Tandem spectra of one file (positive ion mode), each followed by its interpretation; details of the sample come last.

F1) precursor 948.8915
287.270 (rel. 1) 369.350 (rel. 2) [C27H45+] 535.475 (rel. 1) 549.486 (rel. 3) [C35H65O4+] 563.497 (rel. 3) 577.518 (rel. 9) [C37H69O4+] 605.542 (rel. 1) 605.562 (rel. 1) 647.600 (rel. 4) [C42H79O4+] 649.607 (rel. 17) 651.586 (rel. 2) 651.612 (rel. 3) 661.612 (rel. 2) [C43H81O4+] 663.628 (rel. 2) [C43H83O4+] 675.626 (rel. 14) [C44H83O4+] 677.646 (rel. 10) [C44H85O4+] 689.646 (rel. 3) [C45H85O4+] 691.666 (rel. 1) [C45H87O4+] 703.650 (rel. 1) 931.841 (rel. 1) 945.812 (rel. 1) 948.888 (rel. 100) [precursor]
Which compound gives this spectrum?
Composition C60H118NO6+; not identified further. Class: Glycerolipids. It comes off at 11.5 min.

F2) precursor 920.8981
369.348 (rel. 1) 549.487 (rel. 3) 577.518 (rel. 15) 605.542 (rel. 1) 619.600 (rel. 4) 621.615 (rel. 67) [C41H81O3+] 647.630 (rel. 100) [C43H83O3+] 649.644 (rel. 7) 675.665 (rel. 12) [C45H87O3+] 780.572 (rel. 1) 835.682 (rel. 1) 903.812 (rel. 1) 903.866 (rel. 12)
Identity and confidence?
Ion formula probably C59H118NO5+. It comes off at 11.8 min.

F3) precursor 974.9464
603.534 (rel. 11) 673.651 (rel. 4) 675.661 (rel. 100) [C45H87O3+] 677.678 (rel. 3) 701.680 (rel. 5) [C47H89O3+] 957.918 (rel. 6) [C63H121O5+ (loss of NH3)] 974.942 (rel. 46) [precursor]
Annotation?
Ion formula probably C63H124NO5+. It comes off at 12.2 min.

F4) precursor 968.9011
339.290 (rel. 1) 369.341 (rel. 1) 369.354 (rel. 3) 391.391 (rel. 1) 575.491 (rel. 2) 599.503 (rel. 17) [C39H67O4+] 601.522 (rel. 7) [C39H69O4+] 603.550 (rel. 1) 619.605 (rel. 2) 623.588 (rel. 1) 623.617 (rel. 1) 625.532 (rel. 1) 645.616 (rel. 4) 647.614 (rel. 2) 669.485 (rel. 1) 669.615 (rel. 49) [C45H81O3+] 671.631 (rel. 100) [C45H83O3+] 673.648 (rel. 20) [C45H85O3+] 694.668 (rel. 1) 695.605 (rel. 2) 695.654 (rel. 2) 697.637 (rel. 4) 951.867 (rel. 51) 951.928 (rel. 2) 965.769 (rel. 2) 965.843 (rel. 1)
Best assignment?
Composition C63H118NO5+; not identified further. Another ion of the same compound would help confirm this. It comes off at 11.4 min.

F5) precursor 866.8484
217.019 (rel. 1) 495.450 (rel. 1) 523.469 (rel. 3) 537.526 (rel. 5) [C35H69O3+] 551.493 (rel. 5) 565.555 (rel. 28) [C37H73O3+] 567.528 (rel. 1) 579.526 (rel. 10) 586.586 (rel. 1) 593.586 (rel. 100) [C39H77O3+] 607.585 (rel. 1) 621.614 (rel. 8) [C41H81O3+] 649.649 (rel. 2) 781.549 (rel. 1) 781.602 (rel. 2) 806.583 (rel. 1) 806.612 (rel. 1) 808.584 (rel. 4) 849.828 (rel. 13) [C55H109O5+ (loss of NH3)]
Which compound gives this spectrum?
Ion formula probably C55H112NO5+. It comes off at 11.5 min.

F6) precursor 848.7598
547.470 (rel. 1) 549.485 (rel. 26) [C35H65O4+] 551.499 (rel. 10) 563.504 (rel. 1) 575.500 (rel. 31) [C37H67O4+] 577.515 (rel. 18) 589.495 (rel. 1) 603.526 (rel. 4) 723.332 (rel. 1) 788.902 (rel. 1) 831.590 (rel. 1) 831.617 (rel. 1) 831.704 (rel. 1) 831.745 (rel. 1) 848.765 (rel. 100) [precursor]
Identity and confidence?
Ion formula probably C53H102NO6+. It comes off at 16.9 min.

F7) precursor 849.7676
59.062 (rel. 1) 549.483 (rel. 5) [C30H65N2O6+] 550.490 (rel. 11) 551.484 (rel. 1) [C33H63N2O4+] 551.503 (rel. 1) 552.502 (rel. 4) [C34H66NO4+] 575.502 (rel. 6) 576.507 (rel. 13) 577.516 (rel. 3) 578.517 (rel. 8) [C36H68NO4+] 603.531 (rel. 1) 604.547 (rel. 2) 832.760 (rel. 1) 849.769 (rel. 100) [precursor]
Annotation?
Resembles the [M+NH4]+ spectrum of TG 48:2 (m/z 820.7389); the precursor differs by +CH3N. So [M+NH4]+ of C52H97NO6. The scaffold is a hypothesis. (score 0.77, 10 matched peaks). It comes off at 15.6 min.

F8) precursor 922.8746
369.349 (rel. 1) 509.460 (rel. 1) 523.471 (rel. 4) [C33H63O4+] 537.481 (rel. 6) 551.502 (rel. 12) [C35H67O4+] 565.498 (rel. 1) 565.526 (rel. 1) 575.493 (rel. 1) 577.513 (rel. 1) 579.535 (rel. 3) [C37H71O4+] 593.543 (rel. 1) 607.566 (rel. 2) [C39H75O4+] 621.575 (rel. 6) 622.602 (rel. 1) 623.490 (rel. 1) 623.566 (rel. 1) 625.530 (rel. 1) 635.591 (rel. 2) 635.617 (rel. 1) 649.607 (rel. 38) 651.626 (rel. 1) 663.628 (rel. 8) [C43H83O4+] 677.639 (rel. 9) 691.668 (rel. 1) 905.752 (rel. 1) 905.836 (rel. 1) 919.915 (rel. 1) 922.868 (rel. 100)
What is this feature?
Level 4: C58H116NO6+. It comes off at 11.5 min.

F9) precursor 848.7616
265.248 (rel. 1) 313.277 (rel. 1) 548.482 (rel. 1) 549.488 (rel. 30) [C35H65O4+] 550.496 (rel. 1) 551.502 (rel. 11) [C35H67O4+] 563.495 (rel. 1) 574.503 (rel. 1) 575.502 (rel. 37) [C37H67O4+] 576.498 (rel. 1) 577.518 (rel. 20) [C37H69O4+] 589.524 (rel. 1) 603.532 (rel. 8) [C39H71O4+] 744.462 (rel. 1) 831.735 (rel. 2) 848.766 (rel. 100) [precursor]
What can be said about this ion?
Ion formula probably C53H102NO6+. It comes off at 13.1 min.

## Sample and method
Source: Homo sapiens
Clinical group: bipolar disorder (type I)
Material: fasted plasma
Method: positive mode QTOF
Title: Metabolomics Workbench ST000664 - GNPS - Nutritional Psychiatric Illness Studies
Keywords: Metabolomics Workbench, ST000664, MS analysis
